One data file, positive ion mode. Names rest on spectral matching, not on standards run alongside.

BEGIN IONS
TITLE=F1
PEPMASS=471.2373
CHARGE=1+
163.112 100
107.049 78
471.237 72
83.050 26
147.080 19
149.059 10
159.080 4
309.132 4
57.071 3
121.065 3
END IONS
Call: Composition C27H35O7+; not identified further. Estimated probability 0.97. Observed at 9.5 min.
Peaks:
471.237 = C27H35O7+ precursor
163.112 = C11H15O+
159.080 = C11H11O+
149.059 = C9H9O2+
147.080 = C10H11O+
107.049 = C7H7O+
83.050 = C5H7O+

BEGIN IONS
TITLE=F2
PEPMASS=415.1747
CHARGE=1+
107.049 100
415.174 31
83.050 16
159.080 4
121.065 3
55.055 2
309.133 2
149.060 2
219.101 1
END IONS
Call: Level 4: C23H27O7+. Observed at 9.5 min.
Peaks:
415.174 = C23H27O7+ precursor
107.049 = C7H7O+
83.050 = C5H7O+

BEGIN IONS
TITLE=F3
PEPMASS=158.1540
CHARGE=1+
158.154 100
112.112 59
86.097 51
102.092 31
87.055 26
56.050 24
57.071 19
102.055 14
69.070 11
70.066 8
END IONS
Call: Likely formula C9H19NO ([M+H]+, ion C9H20NO+). Estimated probability 0.92. Observed at 9.5 min.
Peaks:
158.154 = C9H20NO+ precursor
112.112 = C7H14N+ (loss of C2H6O)
102.092 = C5H12NO+ (loss of C4H8)
86.097 = C5H12N+ (loss of C4H8O)
70.066 = C4H8N+ (loss of C5H12O)
69.070 = C5H9+ (loss of C4H11NO)
57.071 = C4H9+
56.050 = C3H6N+

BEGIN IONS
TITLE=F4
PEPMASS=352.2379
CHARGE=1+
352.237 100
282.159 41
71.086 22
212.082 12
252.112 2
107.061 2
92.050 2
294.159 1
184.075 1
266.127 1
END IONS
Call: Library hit: CCC(C)(C)c1cc(-n2nc3ccccc3n2)c(O)c(C(C)(C)CC)c1; C22H29N3O; [M+H]+. Observed at 9.6 min.
Peaks:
352.237 = C22H30N3O+ precursor
282.159 = C17H20N3O+ (loss of C5H10)
252.112 = C15H14N3O+
212.082 = C12H10N3O+
107.061 = C6H7N2+
92.050 = C6H6N+
71.086 = C5H11+ (*C(C)(C)CC)

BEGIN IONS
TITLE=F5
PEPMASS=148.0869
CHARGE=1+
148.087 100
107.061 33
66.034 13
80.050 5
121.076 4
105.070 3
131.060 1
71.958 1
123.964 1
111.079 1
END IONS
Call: Composition C8H10N3+; not identified further. Estimated probability 1.00. Observed at 9.6 min.
Peaks:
148.087 = C8H10N3+ precursor
121.076 = C7H9N2+ (loss of HCN)
107.061 = C6H7N2+ (loss of C2H3N)
80.050 = C5H6N+ (loss of C3H4N2)
66.034 = C4H4N+ (loss of C4H6N2)

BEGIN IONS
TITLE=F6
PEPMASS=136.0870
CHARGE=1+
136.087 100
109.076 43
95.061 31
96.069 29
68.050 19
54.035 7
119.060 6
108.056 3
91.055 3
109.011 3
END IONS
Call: Composition C7H10N3+; not identified further. Estimated probability 1.00. Observed at 9.8 min.
Peaks:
136.087 = C7H10N3+ precursor
119.060 = C7H7N2+ (loss of NH3)
109.076 = C6H9N2+ (loss of HCN)
108.056 = C5H6N3+ (loss of C2H4)
95.061 = C5H7N2+ (loss of C2H3N)
68.050 = C4H6N+ (loss of C3H4N2)
54.035 = C3H4N+ (loss of C4H6N2)

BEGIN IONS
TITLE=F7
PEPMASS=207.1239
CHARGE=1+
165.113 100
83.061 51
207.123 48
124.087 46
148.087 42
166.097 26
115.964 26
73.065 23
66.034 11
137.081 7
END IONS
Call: Composition C10H15N4O+; not identified further. Estimated probability 0.95. Observed at 9.8 min.
Peaks:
207.123 = C10H15N4O+ precursor
166.097 = C8H12N3O+ (loss of C2H3N)
165.113 = C8H13N4+ (loss of C2H2O)
148.087 = C8H10N3+ (loss of C2H5NO)
137.081 = C6H9N4+ (loss of C4H6O)
124.087 = C6H10N3+ (loss of C4H5NO)
83.061 = C4H7N2+
73.065 = C4H9O+
66.034 = C4H4N+

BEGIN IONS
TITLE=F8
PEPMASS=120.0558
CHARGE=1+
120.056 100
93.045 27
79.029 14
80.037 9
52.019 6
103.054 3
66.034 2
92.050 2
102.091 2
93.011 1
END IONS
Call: Composition C6H6N3+; not identified further. Estimated probability 1.00. Observed at 9.8 min.
Peaks:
120.056 = C6H6N3+ precursor
93.045 = C5H5N2+ (loss of HCN)
80.037 = C4H4N2+•
79.029 = C4H3N2+ (loss of C2H3N)
66.034 = C4H4N+ (loss of C2H2N2)
52.019 = C3H2N+ (loss of C3H4N2)

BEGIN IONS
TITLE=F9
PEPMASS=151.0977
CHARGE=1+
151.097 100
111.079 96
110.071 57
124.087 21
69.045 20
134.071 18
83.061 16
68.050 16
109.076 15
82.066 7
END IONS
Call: Composition C7H11N4+; not identified further. Estimated probability 0.99. Observed at 9.8 min.
Peaks:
151.097 = C7H11N4+ precursor
134.071 = C7H8N3+ (loss of NH3)
124.087 = C6H10N3+ (loss of HCN)
110.071 = C5H8N3+ (loss of C2H3N)
109.076 = C6H9N2+ (loss of CH2N2)
83.061 = C4H7N2+ (loss of C3H4N2)
82.066 = C5H8N+ (loss of C2H3N3)
69.045 = C3H5N2+ (loss of C4H6N2)
68.050 = C4H6N+ (loss of C3H5N3)

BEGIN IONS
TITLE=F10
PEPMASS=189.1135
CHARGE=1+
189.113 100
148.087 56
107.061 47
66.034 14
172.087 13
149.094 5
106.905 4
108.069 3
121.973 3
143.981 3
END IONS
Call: Composition C10H13N4+; not identified further. Estimated probability 0.99. Observed at 9.8 min.
Peaks:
189.113 = C10H13N4+ precursor
172.087 = C10H10N3+ (loss of NH3)
148.087 = C8H10N3+ (loss of C2H3N)
107.061 = C6H7N2+ (loss of C4H6N2)
66.034 = C4H4N+

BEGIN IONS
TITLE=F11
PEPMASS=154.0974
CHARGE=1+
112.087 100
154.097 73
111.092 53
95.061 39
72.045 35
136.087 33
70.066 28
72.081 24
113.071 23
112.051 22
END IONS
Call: Likely formula C7H11N3O ([M+H]+, ion C7H12N3O+). Estimated probability 0.88. Observed at 9.8 min.
Candidates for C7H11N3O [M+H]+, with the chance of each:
37% N-Acetylhistamine, CC(=O)NCCc1c[nH]cn1
63% none of these
Peaks:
154.097 = C7H12N3O+ precursor
136.087 = C7H10N3+ (loss of H2O)
113.071 = C5H9N2O+ (loss of C2H3N)
112.087 = C5H10N3+ (loss of C2H2O)
112.051 = C4H6N3O+ (loss of C3H6)
111.092 = C6H11N2+ (loss of HNCO)
95.061 = C5H7N2+ (loss of C2H5NO)
72.081 = C4H10N+ (loss of C3H2N2O)
72.045 = C3H6NO+ (loss of C4H6N2)
70.066 = C4H8N+ (loss of C3H4N2O)

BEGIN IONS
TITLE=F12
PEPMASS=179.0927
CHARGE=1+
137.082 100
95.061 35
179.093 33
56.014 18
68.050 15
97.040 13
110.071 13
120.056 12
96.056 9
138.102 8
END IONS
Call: Composition C8H11N4O+; not identified further. Estimated probability 0.98. Observed at 9.8 min.
Peaks:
179.093 = C8H11N4O+ precursor
137.082 = C6H9N4+ (loss of C2H2O)
120.056 = C6H6N3+ (loss of C2H5NO)
110.071 = C5H8N3+ (loss of C3H3NO)
97.040 = C4H5N2O+ (loss of C4H6N2)
96.056 = C4H6N3+ (loss of C4H5NO)
95.061 = C5H7N2+ (loss of C3H4N2O)
68.050 = C4H6N+
56.014 = C2H2NO+

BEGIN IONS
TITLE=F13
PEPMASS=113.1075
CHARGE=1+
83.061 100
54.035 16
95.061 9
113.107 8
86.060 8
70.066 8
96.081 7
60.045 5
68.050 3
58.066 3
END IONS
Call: Composition C6H13N2+; not identified further. Estimated probability 1.00. Observed at 9.9 min.
Peaks:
113.107 = C6H13N2+ precursor
96.081 = C6H10N+ (loss of NH3)
83.061 = C4H7N2+ (loss of C2H6)
70.066 = C4H8N+ (loss of C2H5N)
54.035 = C3H4N+ (loss of C3H9N)

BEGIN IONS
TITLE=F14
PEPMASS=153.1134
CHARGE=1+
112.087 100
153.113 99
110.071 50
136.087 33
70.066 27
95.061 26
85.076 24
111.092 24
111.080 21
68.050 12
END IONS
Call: Composition C7H13N4+; not identified further. Estimated probability 1.00. Observed at 9.9 min.
Peaks:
153.113 = C7H13N4+ precursor
136.087 = C7H10N3+ (loss of NH3)
112.087 = C5H10N3+ (loss of C2H3N)
111.092 = C6H11N2+ (loss of CH2N2)
110.071 = C5H8N3+ (loss of C2H5N)
95.061 = C5H7N2+ (loss of C2H6N2)
85.076 = C4H9N2+ (loss of C3H4N2)
70.066 = C4H8N+ (loss of C3H5N3)
68.050 = C4H6N+ (loss of C3H7N3)

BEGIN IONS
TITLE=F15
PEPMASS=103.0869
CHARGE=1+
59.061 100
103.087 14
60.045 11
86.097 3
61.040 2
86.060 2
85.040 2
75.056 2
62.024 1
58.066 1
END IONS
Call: Likely formula C4H10N2O ([M+H]+, ion C4H11N2O+). Estimated probability 0.92. Observed at 9.9 min.
Candidates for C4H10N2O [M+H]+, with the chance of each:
9% 2,5-dimethyl-1,3,4-oxadiazolidine, CC1NNC(C)O1
3% 3,5-dimethyl-1,2,4-oxadiazolidine, CC1NOC(C)N1
88% none of these
Peaks:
103.087 = C4H11N2O+ precursor
60.045 = C2H6NO+ (loss of C2H5N)
59.061 = C2H7N2+ (loss of C2H4O)

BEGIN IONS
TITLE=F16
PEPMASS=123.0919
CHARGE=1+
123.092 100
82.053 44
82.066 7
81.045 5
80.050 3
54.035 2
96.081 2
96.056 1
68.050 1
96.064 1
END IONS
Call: Composition C7H11N2+; not identified further. Estimated probability 1.00. Observed at 9.9 min.
Peaks:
123.092 = C7H11N2+ precursor
82.066 = C5H8N+ (loss of C2H3N)
81.045 = C4H5N2+ (loss of C3H6)
80.050 = C5H6N+ (loss of C2H5N)
54.035 = C3H4N+ (loss of C4H7N)

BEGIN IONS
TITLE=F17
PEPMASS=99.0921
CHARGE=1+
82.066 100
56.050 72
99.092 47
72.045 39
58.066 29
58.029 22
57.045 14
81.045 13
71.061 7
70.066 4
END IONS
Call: Composition C5H11N2+; not identified further. Estimated probability 0.99. Observed at 9.9 min.
Peaks:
99.092 = C5H11N2+ precursor
82.066 = C5H8N+ (loss of NH3)
71.061 = C3H7N2+ (loss of C2H4)
70.066 = C4H8N+ (loss of CH3N)
58.066 = C3H8N+ (loss of C2H3N)
57.045 = C2H5N2+ (loss of C3H6)
56.050 = C3H6N+ (loss of C2H5N)

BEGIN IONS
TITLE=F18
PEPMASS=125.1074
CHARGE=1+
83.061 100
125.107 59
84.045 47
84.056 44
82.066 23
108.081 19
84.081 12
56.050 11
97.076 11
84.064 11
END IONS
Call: Composition C7H13N2+; not identified further. Estimated probability 0.98. Observed at 10.0 min.
Peaks:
125.107 = C7H13N2+ precursor
108.081 = C7H10N+ (loss of NH3)
97.076 = C5H9N2+ (loss of C2H4)
84.081 = C5H10N+ (loss of C2H3N)
83.061 = C4H7N2+ (loss of C3H6)
82.066 = C5H8N+ (loss of C2H5N)
56.050 = C3H6N+ (loss of C4H7N)

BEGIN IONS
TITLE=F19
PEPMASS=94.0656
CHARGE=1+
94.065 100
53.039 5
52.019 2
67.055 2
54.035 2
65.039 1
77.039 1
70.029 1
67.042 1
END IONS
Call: Composition C6H8N+; not identified further. Estimated probability 0.98. Observed at 10.0 min.
Peaks:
94.065 = C6H8N+ precursor
77.039 = C6H5+ (loss of NH3)
67.055 = C5H7+ (loss of HCN)
65.039 = C5H5+ (loss of CH3N)
54.035 = C3H4N+ (loss of C3H4)
53.039 = C4H5+ (loss of C2H3N)
52.019 = C3H2N+ (loss of C3H6)

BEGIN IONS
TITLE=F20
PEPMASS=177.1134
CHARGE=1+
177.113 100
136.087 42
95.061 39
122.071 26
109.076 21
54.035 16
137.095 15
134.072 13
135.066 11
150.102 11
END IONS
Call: Composition C9H13N4+; not identified further. Estimated probability 1.00. Observed at 10.0 min.
Peaks:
177.113 = C9H13N4+ precursor
150.102 = C8H12N3+ (loss of HCN)
137.095 = C7H11N3+•
136.087 = C7H10N3+ (loss of C2H3N)
135.066 = C6H7N4+ (loss of C3H6)
134.072 = C7H8N3+ (loss of C2H5N)
122.071 = C6H8N3+ (loss of C3H5N)
109.076 = C6H9N2+ (loss of C3H4N2)
95.061 = C5H7N2+ (loss of C4H6N2)
54.035 = C3H4N+

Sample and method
Acquired on: Q Exactive Plus
Setting: city: Wilmington
State: NC
Method: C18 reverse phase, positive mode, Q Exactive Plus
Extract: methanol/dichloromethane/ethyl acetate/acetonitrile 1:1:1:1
Material: backyard soil
Title: Universtiy of Oklahoma USA soils 2019
